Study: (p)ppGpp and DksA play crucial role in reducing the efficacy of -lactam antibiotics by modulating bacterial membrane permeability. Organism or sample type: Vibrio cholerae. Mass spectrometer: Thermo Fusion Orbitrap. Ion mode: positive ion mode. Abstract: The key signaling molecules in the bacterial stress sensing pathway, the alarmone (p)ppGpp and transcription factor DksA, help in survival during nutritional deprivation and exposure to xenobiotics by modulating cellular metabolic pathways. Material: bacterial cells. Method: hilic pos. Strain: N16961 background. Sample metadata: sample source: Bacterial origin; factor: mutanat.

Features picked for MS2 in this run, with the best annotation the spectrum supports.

{"title": "F1", "prec_mz": 261.2426, "precursor_charge": "1+", "rt_seconds": 549, "energy": 35, "peak_list": {"57.0702": [30, "C4H9+"],"59.0495": [100, "C3H7O+"],"71.0859": [41, "C5H11+"],"85.1016": [31, "C6H13+"],"98.9846": 4,"103.0759": [50, "C5H11O2+"],"112.8961": 22,"160.9021": 8,"226.0817": 4,"235.9582": 4}}
Result: Ion C15H33O3+, likely [M+H]+ of C15H32O3; structure open.
Structure candidates for C15H32O3 [M+H]+, most likely first: 1-[2-(2-methoxyethoxy)ethoxy]decane, CCCCCCCCCCOCCOCCOC: 45%; none of these: 55%

{"title": "F2", "prec_mz": 279.1591, "precursor_charge": "1+", "rt_seconds": 550, "energy": 35, "peak_list": {"57.0703": [27, "C4H9+"],"59.0495": [40, "C3H7O+"],"60.0528": 5,"71.0860": [11, "C5H11+"],"72.0893": 4,"85.1015": [8, "C6H13+"],"103.0758": [23, "C5H11O2+"],"104.0790": 4,"121.0287": 3,"121.0863": 3,"149.0239": [100, "C8H5O3+"],"161.1263": 2,"173.0522": 3,"201.0473": 5,"211.2218": 2,"219.0581": 15,"237.9019": 2}}
Result: The ion is C16H23O4+.
Structure candidates for C16H22O4 [M+H]+, most likely first: Octyl hydrogen phthalate, CCCCCCCCOC(=O)c1ccccc1C(=O)O: 19%; Diisobutyl phthalate, CC(C)COC(=O)c1ccccc1C(=O)OCC(C)C: 7%; Dibutyl phthalate, CCCCOC(=O)c1ccccc1C(=O)OCCCC: 5%; none of these: 69%

{"title": "F3", "prec_mz": 103.0755, "precursor_charge": "1+", "rt_seconds": 550, "energy": 35, "peak_list": {"50.9253": 97,"59.0494": [100, "C3H7O+ (C2H4O lost)"],"61.0286": [96, "C2H5O2+ (C3H6 lost)"],"63.0374": 93}}
Result: The ion is C5H11O2+. Possibly formed in the source.

{"title": "F4", "prec_mz": 194.1176, "precursor_charge": "1+", "rt_seconds": 552, "energy": 35, "peak_list": {"58.0653": [37, "C3H8N+"],"59.0494": [42, "C3H7O+"],"85.1113": 14,"90.8682": 13,"107.0494": [51, "C7H7O+ (C4H9NO lost)"],"110.0717": 14,"135.0446": [100, "C8H7O2+ (C3H9N lost)"],"150.0583": 13,"154.9064": 13,"194.1183": [73, "C11H16NO2+ precursor"]}}
Result: The ion is C11H16NO2+.
Structure candidates for C11H16NO2 [M]+, most likely first: (4-carboxyphenyl)methyl-trimethylazanium, C[N+](C)(C)Cc1ccc(C(=O)O)cc1: 33%; none of these: 67%

{"title": "F5", "prec_mz": 139.1118, "precursor_charge": "1+", "rt_seconds": 552, "energy": 35, "peak_list": {"69.0340": [100, "C4H5O+ (C5H10 lost)"],"86.9064": 19,"94.9301": 29,"139.1122": [71, "C9H15O+ precursor"]}}
Result: The ion is C9H15O+.
Structure candidates for C9H14O [M+H]+, most likely first: Isophorone, CC1=CC(=O)CC(C)(C)C1: 34%; none of these: 66%

{"title": "F6", "prec_mz": 275.2583, "precursor_charge": "1+", "rt_seconds": 553, "energy": 35, "peak_list": {"57.0702": [31, "C4H9+"],"59.0495": [100, "C3H7O+"],"69.0701": 4,"71.0860": [60, "C5H11+"],"83.0858": 2,"85.1017": [48, "C6H13+"],"99.1174": 1,"117.0915": [7, "C6H13O2+"],"135.1020": 2,"161.9753": 1}}
Result: Ion C16H35O3+, likely [M+H]+ of C16H34O3; structure open.
Structure candidates for C16H34O3 [M+H]+, most likely first: 1-(1-decoxypropan-2-yloxy)propan-2-ol, CCCCCCCCCCOCC(C)OCC(C)O: 11%; CC(C)CCCC(C)CCOCC(C)OCC(C)O (in silico): 8%; none of these: 81%

{"title": "F7", "prec_mz": 114.0916, "precursor_charge": "1+", "rt_seconds": 553, "energy": 35, "peak_list": {"55.0181": [2, "C3H3O+ (C3H9N lost)"],"55.0545": [5, "C4H7+ (C2H5NO lost)"],"63.0479": 1,"67.0544": [3, "C5H7+ (CH5NO lost)"],"68.0498": [1, "C4H6N+ (C2H6O lost)"],"69.0703": [13, "C5H9+ (CH3NO lost)"],"70.0653": [1, "C4H8N+ (C2H4O lost)"],"72.0811": [2, "C4H10N+ (C2H2O lost)"],"79.0547": [14, "C6H7+ (H2O + NH3 lost)"],"81.0576": 1,"86.0968": [1, "C5H12N+ (CO lost)"],"95.0496": 1,"96.0813": [6, "C6H10N+ (H2O lost)"],"97.0651": [3, "C6H9O+ (NH3 lost)"],"114.0919": [100, "C6H12NO+ precursor"]}}
Result: The ion is C6H12NO+.

{"title": "F8", "prec_mz": 292.2846, "precursor_charge": "1+", "rt_seconds": 553, "energy": 35, "peak_list": {"55.0544": 2,"57.0338": 2,"57.0702": [45, "C4H9+"],"59.0495": [100, "C3H7O+"],"69.0702": 3,"71.0860": [50, "C5H11+"],"71.9460": 1,"82.0769": 1,"83.0859": 3,"85.1016": [44, "C6H13+"],"99.1172": 3,"109.9302": 2,"117.0915": [16, "C6H13O2+"],"135.1022": [9, "C6H15O3+"],"141.1644": 2,"160.9018": 3,"176.8755": 2}}
Result: Ion C16H38NO3+, likely [M+NH4]+ of C16H34O3; structure open.

{"title": "F9", "prec_mz": 261.2426, "precursor_charge": "1+", "rt_seconds": 555, "energy": 35, "peak_list": {"57.0702": [28, "C4H9+"],"59.0495": [100, "C3H7O+"],"71.0859": [38, "C5H11+"],"85.1016": [27, "C6H13+"],"95.0026": 3,"103.0758": [48, "C5H11O2+"],"112.8961": 20,"121.0856": 4,"160.9019": 5}}
Result: Ion C15H33O3+, likely [M+H]+ of C15H32O3; structure open. Class: Organooxygen compounds.
Structure candidates for C15H32O3 [M+H]+, most likely first: 1-[2-(2-methoxyethoxy)ethoxy]decane, CCCCCCCCCCOCCOCCOC: 45%; none of these: 55%

{"title": "F10", "prec_mz": 80.0496, "precursor_charge": "1+", "rt_seconds": 555, "energy": 35, "peak_list": {"53.0337": 1,"53.0389": [7, "C4H5+ (HCN lost)"],"66.0907": 1,"80.0499": [100, "C5H6N+ precursor"]}}
Result: The ion is C5H6N+.

{"title": "F11", "prec_mz": 279.1591, "precursor_charge": "1+", "rt_seconds": 556, "energy": 35, "peak_list": {"57.0702": [24, "C4H9+"],"58.0736": 3,"59.0495": [39, "C3H7O+"],"60.0528": 3,"70.8978": 2,"71.0859": [11, "C5H11+"],"85.1015": [6, "C6H13+"],"93.0338": 2,"103.0758": [25, "C5H11O2+"],"104.0790": 5,"121.0288": 4,"121.0862": [6, "C5H13O3+"],"149.0238": [100, "C8H5O3+"],"159.8924": 2,"201.0470": 9,"219.0576": 15,"238.7446": 2,"259.0717": 2}}
Result: The ion is C16H23O4+.
Structure candidates for C16H22O4 [M+H]+, most likely first: Octyl hydrogen phthalate, CCCCCCCCOC(=O)c1ccccc1C(=O)O: 21%; Diisobutyl phthalate, CC(C)COC(=O)c1ccccc1C(=O)OCC(C)C: 8%; Dibutyl phthalate, CCCCOC(=O)c1ccccc1C(=O)OCCCC: 5%; none of these: 66%

{"title": "F12", "prec_mz": 194.1176, "precursor_charge": "1+", "rt_seconds": 558, "energy": 35, "peak_list": {"58.0654": [26, "C3H8N+"],"59.0494": [60, "C3H7O+"],"82.0000": 15,"107.0494": [50, "C7H7O+ (C4H9NO lost)"],"135.0447": [93, "C8H7O2+ (C3H9N lost)"],"145.9178": 16,"194.1185": [100, "C11H16NO2+ precursor"]}}
Result: The ion is C11H16NO2+.
Structure candidates for C11H16NO2 [M]+, most likely first: (4-carboxyphenyl)methyl-trimethylazanium, C[N+](C)(C)Cc1ccc(C(=O)O)cc1: 33%; none of these: 67%
